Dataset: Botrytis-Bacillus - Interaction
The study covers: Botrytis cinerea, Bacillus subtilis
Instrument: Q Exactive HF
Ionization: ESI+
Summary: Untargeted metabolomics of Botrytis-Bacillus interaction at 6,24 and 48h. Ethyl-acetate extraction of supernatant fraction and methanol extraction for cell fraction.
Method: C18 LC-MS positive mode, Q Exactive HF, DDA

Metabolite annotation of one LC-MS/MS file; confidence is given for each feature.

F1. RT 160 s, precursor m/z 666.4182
70.066, 100 <C4H8N+>
72.081, 16 <C4H10N+>
86.097, 7 <C5H12N+>
115.087, 18 <C5H11N2O+>
183.150, 18 <C10H19N2O+>
197.129, 5 <C10H17N2O2+>
198.124, 11 <C9H16N3O2+>
211.144, 19 <C11H19N2O2+>
226.118, 40 <C10H16N3O3+>
242.149, 14 <C9H18N6O2+•>
243.134, 8 <C11H19N2O4+>
244.128, 5
260.160, 7
340.185, 8
357.213, 50
456.281, 5 <C21H38N5O6+>
666.409, 5
What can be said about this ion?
C32H56N7O8+; most likely C32H55N7O8 as [M+H]+. No structure assigned.

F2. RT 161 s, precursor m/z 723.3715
70.066, 100 <C4H8N+>
72.081, 4 <C4H10N+>
116.071, 26 <C5H10NO2+>
120.081, 25 <C8H10N+>
136.076, 49 <C8H10NO+>
173.128, 34 <C8H17N2O2+>
201.123, 25 <C9H17N2O3+>
217.134, 77 <C13H17N2O+>
233.128, 13 <C13H17N2O2+>
245.129, 70 <C14H17N2O2+>
261.124, 13 <C14H17N2O3+>
263.139, 19 <C14H19N2O3+>
360.190, 18
408.190, 6
523.251, 5 <C23H35N6O8+>
Identity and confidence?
C37H51N6O9+; most likely C37H50N6O9 as [M+H]+. No structure assigned.

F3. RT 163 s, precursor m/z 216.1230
57.071, 21 <C4H9+ loss of C6H9NO4>
85.065, 19 <C5H9O+ loss of C5H9NO3>
86.061, 100 <C4H8NO+ loss of C6H10O3>
What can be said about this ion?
C10H18NO4+; most likely C10H17NO4 as [M+H]+. No structure assigned. Class: Carboxylic acids and derivatives.
Possible structures for C10H17NO4 [M+H]+ (probability): 0.09 CC(C)CC(=O)C(=O)NCCCC(=O)O (in silico); 0.07 CCC(C)C(=O)C(=O)NCCCC(=O)O (in silico); 0.84 none of these

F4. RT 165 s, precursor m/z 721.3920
70.066, 100 <C4H8N+>
72.081, 32 <C4H10N+>
116.071, 28 <C5H10NO2+>
120.081, 25 <C8H10N+>
136.076, 49 <C8H10NO+>
171.149, 27 <C9H19N2O+>
199.144, 18 <C10H19N2O2+>
217.134, 78 <C13H17N2O+>
233.129, 10 <C13H17N2O2+>
245.129, 59 <C14H17N2O2+>
261.123, 11 <C14H17N2O3+>
263.139, 16 <C14H19N2O3+>
360.191, 17
408.192, 7 <C23H26N3O4+>
523.255, 6 <C28H35N4O6+ loss of C10H18N2O2>
What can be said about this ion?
C38H53N6O8+; most likely C38H52N6O8 as [M+H]+. No structure assigned.

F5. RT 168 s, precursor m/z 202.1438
69.070, 5 <C5H9+ loss of C5H11NO3>
71.050, 18 <C4H7O+ loss of C6H13NO2>
86.097, 100 <C5H12N+ loss of C5H8O3>
132.102, 38 <C6H14NO2+ loss of C4H6O>
142.159, 22
What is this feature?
C10H20NO3+; most likely C10H19NO3 as [M+H]+. No structure assigned.

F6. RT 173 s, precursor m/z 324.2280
70.066, 100 <C4H8N+>
86.097, 55 <C5H12N+>
98.061, 9 <C5H8NO+>
126.055, 5 <C6H8NO2+ loss of C11H22N2O>
132.081, 5 <C9H10N+ loss of C8H20N2O3>
183.149, 39 <C10H19N2O+ loss of C7H11NO2>
211.144, 24 <C11H19N2O2+ loss of C6H11NO>
221.115, 4
324.227, 4 <C17H30N3O3+ (precursor)>
What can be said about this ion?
C17H30N3O3+ fits the precursor and fragments; [M+H]+ of C17H29N3O3. Structure not assigned.

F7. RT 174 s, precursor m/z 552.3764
70.066, 100 <C4H8N+>
86.097, 30 <C5H12N+>
183.149, 29 <C10H19N2O+>
211.144, 36 <C11H19N2O2+>
229.154, 70 <C11H21N2O3+>
324.228, 6 <C17H30N3O3+>
Which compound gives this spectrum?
C28H50N5O6+; most likely C28H49N5O6 as [M+H]+. No structure assigned.
Possible structures for C28H49N5O6 [M+H]+ (probability): 0.22 CC(C)CC(N)C(=O)N1CCCC1C(=O)NC(CC(C)C)C(=O)N1CCCC1C(=O)NC(CC(C)C)C(=O)O; 0.14 CCC(C)C(N)C(=O)N1CCCC1C(=O)NC(C(=O)N1CCCC1C(=O)NC(C(=O)O)C(C)CC)C(C)CC (in silico); 0.64 none of these

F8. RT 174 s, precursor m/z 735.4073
70.066, 100 <C4H8N+>
72.081, 8 <C4H10N+>
86.097, 34 <C5H12N+>
116.071, 28 <C5H10NO2+>
120.081, 29 <C8H10N+>
136.076, 42 <C8H10NO+>
185.165, 26 <C10H21N2O+>
213.160, 23 <C11H21N2O2+>
217.134, 79 <C13H17N2O+>
233.128, 12 <C13H17N2O2+>
245.128, 65 <C14H17N2O2+>
261.123, 15 <C14H17N2O3+>
263.139, 16 <C14H19N2O3+>
360.191, 17 <C19H26N3O4+>
408.192, 9 <C23H26N3O4+>
523.254, 7 <C23H35N6O8+>
Identity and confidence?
C39H55N6O8+; most likely C39H54N6O8 as [M+H]+. No structure assigned.
Possible structures for C39H54N6O8 [M+H]+ (probability): 0.51 CC(C)CC(N)C(=O)NC(C(=O)NC(Cc1ccc(O)cc1)C(=O)N1CCCC1C(=O)NC(Cc1ccccc1)C(=O)N1CCCC1C(=O)O)C(C)C; 0.49 none of these

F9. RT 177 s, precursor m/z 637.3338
70.066, 11 <C4H8N+>
86.097, 13 <C5H12N+>
120.066, 8 <C4H10NO3+>
120.081, 57 <C8H10N+>
130.065, 16 <C9H8N+>
144.081, 9 <C10H10N+>
159.092, 50 <C10H11N2+>
170.060, 10 <C11H8NO+>
173.093, 15 <C7H13N2O3+>
187.087, 30 <C11H11N2O+>
191.118, 27 <C11H15N2O+>
200.143, 25 <C14H18N+>
219.113, 24 <C12H15N2O2+>
227.154, 16 <C15H19N2+>
255.149, 38 <C16H19N2O+>
272.176, 100 <C16H22N3O+>
300.170, 43 <C17H22N3O2+>
320.159, 15
Which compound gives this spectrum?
C33H45N6O7+; most likely C33H44N6O7 as [M+H]+. No structure assigned. Class: Polypeptides.

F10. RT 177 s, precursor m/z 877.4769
70.066, 5 <C4H8N+>
218.221, 8
218.248, 13
237.121, 4
248.138, 6 <C11H19N3NaO2+>
303.335, 4
347.205, 18
433.246, 5
446.274, 38
481.241, 4
492.279, 5
589.333, 16
629.367, 5
686.384, 40 <C32H53N7NaO8+ loss of C11H13NO2>
730.419, 7 <C41H56N5O7+ loss of C2H10N3NaO3>
776.436, 4
833.454, 49 <C41H62N8NaO9+ loss of C2H4O>
877.488, 100 <C43H66N8NaO10+ (precursor)>
Best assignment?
C43H66N8NaO10+; most likely C43H66N8O10 as [M+Na]+. No structure assigned. Class: Polypeptides.
Possible structures for C43H66N8O10 [M+Na]+ (probability): 0.48 CC(C)C(NC(=O)C(NC(=O)C1CCCN1C(=O)C(N)C(C)O)C(C)C)C(=O)NC(C(=O)N1CCCC1C(=O)N1CCCC1C(=O)NC(Cc1ccccc1)C(=O)O)C(C)C; 0.52 none of these

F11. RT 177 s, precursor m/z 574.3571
70.066, 8 <C4H8N+>
138.053, 4 <C5H9NNaO2+>
154.084, 4 <C6H13NNaO2+>
218.190, 10
251.135, 13 <C8H19N4O5+>
318.216, 14 <C16H29N3NaO2+>
346.210, 4 <C17H29N3NaO3+>
348.191, 4
364.220, 36
460.290, 5 <C22H39N5NaO4+ loss of C6H10O2>
461.273, 84 <C22H38N4NaO5+ loss of C6H11NO>
574.357, 100 <C28H49N5NaO6+ (precursor)>
Identity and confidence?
C28H49N5NaO6+; most likely C28H49N5O6 as [M+Na]+. No structure assigned.
Possible structures for C28H49N5O6 [M+Na]+ (probability): 0.14 CCC(C)C(N)C(=O)N1CCCC1C(=O)NC(C(=O)N1CCCC1C(=O)NC(C(=O)O)C(C)CC)C(C)CC (in silico); 0.07 CC(C)CC(N)C(=O)N1CCCC1C(=O)NC(CC(C)C)C(=O)N1CCCC1C(=O)NC(CC(C)C)C(=O)O; 0.79 none of these

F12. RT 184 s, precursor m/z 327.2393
60.056, 15
67.055, 9 <C5H7+>
70.066, 75 <C4H8N+>
72.081, 8 <C4H10N+>
86.097, 25 <C5H12N+>
93.070, 6 <C7H9+>
112.087, 24 <C5H10N3+>
114.103, 9 <C5H12N3+>
115.087, 21 <C5H11N2O+>
116.071, 35 <C5H10NO2+>
130.097, 8 <C5H12N3O+ loss of C11H19NO2>
135.117, 13 <C10H15+ loss of C6H16N4O3>
158.092, 71 <C6H12N3O2+ loss of C10H19NO>
175.119, 48 <C6H15N4O2+ loss of C10H16O>
267.206, 10
268.191, 26 <C15H26NO3+ loss of CH5N3>
310.213, 23 <C16H28N3O3+ loss of NH3>
327.239, 100 <C16H31N4O3+ (precursor)>
Identity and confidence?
C16H31N4O3+; most likely C16H30N4O3 as [M+H]+. No structure assigned. Class: Carboxylic acids and derivatives.

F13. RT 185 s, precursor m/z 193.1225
69.071, 5 <C5H9+ loss of C7H8O2>
71.050, 5 <C4H7O+ loss of C8H10O>
91.055, 9 <C7H7+ loss of C5H10O2>
93.070, 5 <C7H9+ loss of C5H8O2>
95.086, 7 <C7H11+ loss of C5H6O2>
105.070, 32 <C8H9+ loss of C4H8O2>
107.086, 12 <C8H11+ loss of C4H6O2>
119.086, 24 <C9H11+ loss of C3H6O2>
133.101, 100 <C10H13+ loss of C2H4O2>
147.117, 28 <C11H15+ loss of CH2O2>
175.112, 10 <C12H15O+ loss of H2O>
193.122, 17 <C12H17O2+ (precursor)>
Best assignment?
Composition C12H17O2+; not identified further.

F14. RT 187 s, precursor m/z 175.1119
85.915, 6
105.070, 18 <C8H9+ loss of C4H6O>
119.086, 58 <C9H11+ loss of C3H4O>
129.070, 6 <C10H9+ loss of C2H6O>
130.033, 6
131.086, 7 <C10H11+ loss of C2H4O>
133.065, 11 <C9H9O+ loss of C3H6>
133.102, 29 <C10H13+ loss of C2H2O>
147.117, 22 <C11H15+ loss of CO>
157.101, 24 <C12H13+ loss of H2O>
175.112, 100 <C12H15O+ (precursor)>
What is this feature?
Composition C12H15O+; not identified further.

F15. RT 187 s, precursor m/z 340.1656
107.049, 16 <C7H7O+>
219.100, 4
233.116, 14 <C12H15N3O2+•>
234.124, 100 <C12H16N3O2+ loss of C7H6O>
340.165, 43 <C19H22N3O3+ (precursor)>
Annotation?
C19H22N3O3+; most likely C19H21N3O3 as [M+H]+. No structure assigned.

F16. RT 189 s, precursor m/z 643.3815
70.066, 100 <C4H8N+>
127.087, 6 <C6H11N2O+>
155.081, 10 <C7H11N2O2+>
217.134, 29 <C13H17N2O+>
229.155, 48 <C11H21N2O3+>
268.165, 7
274.155, 5 <C15H20N3O2+>
387.239, 10
Annotation?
C33H51N6O7+; most likely C33H50N6O7 as [M+H]+. No structure assigned. Class: Polypeptides.

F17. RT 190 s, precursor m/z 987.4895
70.066, 100
87.056, 18 <C3H7N2O+>
128.143, 37 <C8H18N+>
136.076, 42 <C8H10NO+>
153.127, 21
167.082, 14 <C8H11N2O2+>
184.071, 11
208.107, 12 <C8H12N6O+•>
212.103, 26 <C9H14N3O3+>
215.175, 12 <C11H23N2O2+>
233.092, 11 <C12H13N2O3+>
239.175, 12 <C11H21N5O+•>
250.118, 11 <C12H16N3O3+>
257.186, 15 <C13H25N2O3+>
278.114, 14 <C13H16N3O4+>
281.124, 12
353.216, 16
565.294, 10
Best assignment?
Level 3: related to the [M+H]+ ion of Iturin A6, CC(C)CCCCCCCCCCC1CC(=O)NC(CC(=N)O)C(=O)NC(Cc2ccc(O)cc2)C(=O)NC(CC(=N)O)C(=O)NC(CCC(=N)O)C(=O)N2CCCC2C(=O)NC(CC(=N)O)C(=O)NC(CO)C(=O)N1, with -C6H12 (-84.0939 Da). That gives C44H66N12O14 ([M+H]+). The link is tentative.

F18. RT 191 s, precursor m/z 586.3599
70.066, 100 <C4H8N+>
86.097, 27 <C5H12N+>
183.149, 29 <C10H19N2O+>
211.144, 29 <C11H19N2O2+>
263.139, 60 <C14H19N2O3+>
324.228, 4 <C17H30N3O3+>
What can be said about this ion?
C31H48N5O6+; most likely C31H47N5O6 as [M+H]+. No structure assigned.
Possible structures for C31H47N5O6 [M+H]+ (probability): 0.27 CC(C)CC(N)C(=O)N1CCCC1C(=O)NC(CC(C)C)C(=O)N1CCCC1C(=O)NC(Cc1ccccc1)C(=O)O; 0.06 CCC(C)C(NC(=O)C1CCCN1C(=O)C(N)CC(C)C)C(=O)N1CCCC1C(=O)NC(Cc1ccccc1)C(=O)O (in silico); 0.03 CCC(C)C(N)C(=O)N1CCCC1C(=O)NC(CC(C)C)C(=O)N1CCCC1C(=O)NC(Cc1ccccc1)C(=O)O (in silico); 0.64 none of these

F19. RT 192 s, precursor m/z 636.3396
70.066, 100 <C4H8N+>
86.097, 9 <C5H12N+>
116.071, 18 <C5H10NO2+>
120.081, 23 <C8H10N+>
136.076, 17 <C8H10NO+>
217.852, 8
217.880, 9
233.128, 74
233.164, 11 <C14H21N2O+>
261.124, 45 <C14H17N2O3+>
261.157, 4 <C10H21N4O4+>
279.134, 7 <C14H19N2O4+>
303.321, 4
376.186, 7 <C19H26N3O5+>
What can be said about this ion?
C34H46N5O7+; most likely C34H45N5O7 as [M+H]+. No structure assigned.
Possible structures for C34H45N5O7 [M+H]+ (probability): 0.07 CCC(C)C(NC(=O)C(N)Cc1ccccc1)C(=O)N1CCCC1C(=O)NC(Cc1ccc(O)cc1)C(=O)N1CCCC1C(=O)O (in silico); 0.03 CC(C)CC(NC(=O)C(N)Cc1ccccc1)C(=O)N1CCCC1C(=O)NC(Cc1ccc(O)cc1)C(=O)N1CCCC1C(=O)O (in silico); 0.90 none of these

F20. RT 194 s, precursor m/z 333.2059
67.055, 9 <C5H7+>
69.071, 100 <C5H9+>
79.055, 17 <C6H7+>
81.070, 15 <C6H9+>
83.050, 7 <C5H7O+>
91.055, 11 <C7H7+>
93.070, 13 <C7H9+>
97.065, 14 <C6H9O+>
105.070, 10 <C8H9+>
117.070, 20 <C9H9+>
125.096, 12 <C8H13O+>
129.070, 16 <C10H9+>
131.086, 17 <C10H11+>
143.086, 32 <C11H11+ loss of C9H18O4>
157.101, 34 <C12H13+ loss of C8H16O4>
159.117, 10 <C12H15+ loss of C8H14O4>
185.096, 15 <C13H13O+ loss of C7H16O3>
203.107, 26 <C13H15O2+ loss of C7H14O2>
Annotation?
Composition C20H29O4+; not identified further.
